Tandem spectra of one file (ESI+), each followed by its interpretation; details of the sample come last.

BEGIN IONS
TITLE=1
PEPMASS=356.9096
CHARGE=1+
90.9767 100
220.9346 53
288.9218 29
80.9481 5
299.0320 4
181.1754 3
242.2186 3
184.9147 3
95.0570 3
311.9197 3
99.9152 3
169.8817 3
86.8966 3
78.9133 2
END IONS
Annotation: No confident match or formula. Retention 265 s.

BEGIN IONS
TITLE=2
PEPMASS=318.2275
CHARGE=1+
199.1333 100 C11H19O3+
85.0285 52 C4H5O2+
130.0655 41 C9H8N+
318.2275 29 precursor
176.0709 16
200.1366 12
73.0286 8 C3H5O2+
60.0812 8 C3H10N+
260.0916 7
109.1013 6 C8H13+
67.0546 5 C5H7+
314.3412 4
193.8983 4
302.7083 4
314.1811 4
91.8913 3
187.8805 3
229.7707 3
END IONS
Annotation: Level 3: CAR 9:0;O | C16H31NO5 | [M+H]+. Retention 155 s.

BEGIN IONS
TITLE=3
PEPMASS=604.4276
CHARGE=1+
89.0598 100 C4H9O2+
59.0496 99 C3H7O+
133.0863 41 C6H13O3+
103.0755 37 C5H11O2+
147.1017 26 C7H15O3+
87.0442 20 C4H7O2+
91.8918 17
101.0599 16 C5H9O2+
193.8996 10
301.2904 9
590.0880 8
191.1280 8 C9H19O4+
296.3093 7
90.0630 7
460.0073 7
149.8634 7
238.2684 7
209.2580 7
END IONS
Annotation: C28H62NO12+; most likely C28H58O12 as [M+NH4]+. No structure assigned. Class: Organooxygen compounds. Retention 213 s.

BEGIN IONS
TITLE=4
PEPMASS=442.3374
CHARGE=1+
89.0598 100 C4H9O2+
59.0496 76 C3H7O+
145.1225 32 C8H17O2+
103.0755 24 C5H11O2+
159.1380 24 C9H19O2+
57.0703 21 C4H9+
133.0861 18 C6H13O3+
101.0963 17 C6H13O+
87.0441 14 C4H7O2+
87.0805 13 C5H11O+
55.0547 12 C4H7+
101.0598 11 C5H9O2+
203.1644 11 C11H23O3+
375.2108 9
344.0945 8
387.9980 8
109.0257 7
58.9583 7
END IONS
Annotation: C21H48NO8+; most likely C21H44O8 as [M+NH4]+. No structure assigned. Retention 245 s.
Structure candidates for C21H44O8 [M+NH4]+, most likely first: CCCCOCCOCCOCCOCCOCCOCCOCCOCCC (in silico) 0.07 | CCCCOCCOCCOCCOCCOCCOCCOCCOC(C)C 0.05 | something else 0.88

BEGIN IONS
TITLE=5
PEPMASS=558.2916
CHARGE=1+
347.2216 100 C21H31O4+
165.0911 98 C10H13O2+
203.1073 44 C13H15O2+
329.2109 39 C21H29O3+
348.2251 23
205.1227 16 C13H17O2+
311.2004 16
199.1119 14 C14H15O+
91.8917 14
149.0961 11 C10H13O+
87.0441 11 C4H7O2+
166.0946 10
177.1277 9 C12H17O+
312.2037 8
349.2253 7
330.2156 7
191.1073 7 C12H15O2+
177.0914 7 C11H13O2+
END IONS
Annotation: C27H44NO11+; most likely C27H40O11 as [M+NH4]+. No structure assigned. Retention 244 s.

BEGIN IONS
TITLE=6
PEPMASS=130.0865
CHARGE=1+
84.0445 100 C4H6NO+ loss of C2H6O
84.0809 40 C5H10N+ loss of CH2O2
90.0550 26 C3H8NO2+ loss of C3H4
130.0865 20 precursor
83.0605 9
85.0285 4 C4H5O2+ loss of C2H7N
85.0478 4
86.0602 3
88.9526 3
102.0551 2
56.0499 2
85.0843 2
102.0219 2
113.1076 2
END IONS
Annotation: C6H12NO2+; most likely C6H11NO2 as [M+H]+. No structure assigned. Retention 14 s.
Structure candidates for C6H11NO2 [M+H]+, most likely first: Pipecolic acid, O=C(O)C1CCCCN1 0.35 | 2-(prop-1-en-2-ylamino)propanoic acid, C=C(C)NC(C)C(=O)O 0.07 | something else 0.58

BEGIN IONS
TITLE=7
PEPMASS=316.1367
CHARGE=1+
316.1367 100 precursor
196.0948 29 C8H15NNaO3+
143.0317 23 C4H8NaO4+
154.0839 8 C6H13NNaO2+
201.0611 8
236.1256 7 C11H19NNaO3+ loss of CH4O4
184.9799 6
80.9480 6
280.1156 5
298.1259 5 C12H21NNaO6+ loss of H2O
202.0690 5 C6H13NNaO5+
82.9450 4
218.1151 4
164.9205 3
149.0185 3
272.1468 3 C11H23NNaO5+ loss of CO2
154.9693 3
113.0210 2 C3H6NaO3+
END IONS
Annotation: C12H23NNaO7+; most likely C12H23NO7 as [M+Na]+. No structure assigned. Retention 22 s.
Structure candidates for C12H23NO7 [M+Na]+, most likely first: CC(C)CC(NC(C=O)C(O)C(O)C(O)CO)C(=O)O 0.09 | CCC(C)C(NC(C=O)C(O)C(O)C(O)CO)C(=O)O (in silico) 0.08 | something else 0.83

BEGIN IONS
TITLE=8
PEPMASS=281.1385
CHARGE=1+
135.0807 100 C9H11O+
107.0857 41 C8H11+
69.0702 37 C5H9+
69.0338 33 C4H5O+
82.9450 33
240.2687 29
83.0857 27 C6H11+
97.1013 20 C7H13+
216.9509 19
111.1170 16 C8H15+
55.0547 15 C4H7+
90.9767 15
225.1026 15
83.0494 14 C5H7O+
60.0448 14
57.0703 14 C4H9+
71.0858 13 C5H11+
136.0843 12
END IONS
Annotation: Composition C15H21O5+; not identified further. Retention 289 s.

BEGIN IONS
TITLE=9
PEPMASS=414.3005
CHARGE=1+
76.0396 100 C2H6NO2+
414.3003 67 precursor
201.1640 44 C15H21+
215.1794 42 C16H23+
339.2678 41 C24H35O+ loss of C2H5NO2
158.0813 38 C7H12NO3+
161.1326 28 C12H17+
147.1170 28 C11H15+
321.2578 27 C24H33+ loss of C2H7NO3
107.0857 26 C8H11+
175.1484 25 C13H19+
135.1170 25 C10H15+
121.1014 18 C9H13+
90.9767 18
133.1014 18 C10H13+
95.0855 18 C7H11+
109.1014 17 C8H13+
189.1643 17 C14H21+
END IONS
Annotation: Composition C26H40NO3+; not identified further. Possibly formed in the source. Retention 262 s.

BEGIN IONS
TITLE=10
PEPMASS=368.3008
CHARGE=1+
59.0496 100 C3H7O+
57.0703 12 C4H9+
173.1542 11 C10H21O2+
159.1382 11 C9H19O2+
101.0960 9 C6H13O+
90.9767 9
103.0754 8 C5H11O2+
351.2748 8 C18H39O6+ loss of NH3
115.1120 8 C7H15O+
220.9352 8
68.0442 6
125.8970 6
249.8240 6
112.0423 6
82.9450 6
309.7187 6
283.0972 6
51.9495 5
END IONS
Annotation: C18H42NO6+; most likely C18H38O6 as [M+NH4]+. No structure assigned. Retention 266 s.

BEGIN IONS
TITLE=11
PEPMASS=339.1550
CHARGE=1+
160.0757 100 C10H10NO+
210.0506 37
201.1027 31 C12H13N2O+
321.1433 17
161.0791 14
304.1175 13 C16H18NO5+ loss of H2O + NH3
339.1552 12 precursor
292.1180 11 C15H18NO5+ loss of CH5NO
174.0757 5 C7H12NO4+
274.1068 4 C15H16NO4+ loss of CH7NO2
258.8228 4
303.1334 4
92.8645 4
192.1815 3
84.0179 3
54.0138 3
65.9635 3
53.9909 3
END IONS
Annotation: C16H23N2O6+; most likely C16H22N2O6 as [M+H]+. No structure assigned. Retention 30 s.
Structure candidates for C16H22N2O6 [M+H]+, most likely first: Oc1ccc2[nH]cc(CCNCC3(O)OCC(O)C(O)C3O)c2c1 0.11 | OCC1OC(O)C(NCCc2c[nH]c3ccc(O)cc23)C(O)C1O (in silico) 0.04 | OCC1OC(NCCc2c[nH]c3ccc(O)cc23)C(O)C(O)C1O (in silico) 0.04 | something else 0.81

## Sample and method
Sample origin: Homo sapiens
Acquired on: Q Exactive
Material: serum
Dataset: U19 T1000 Serum Untargeted Metabolomics
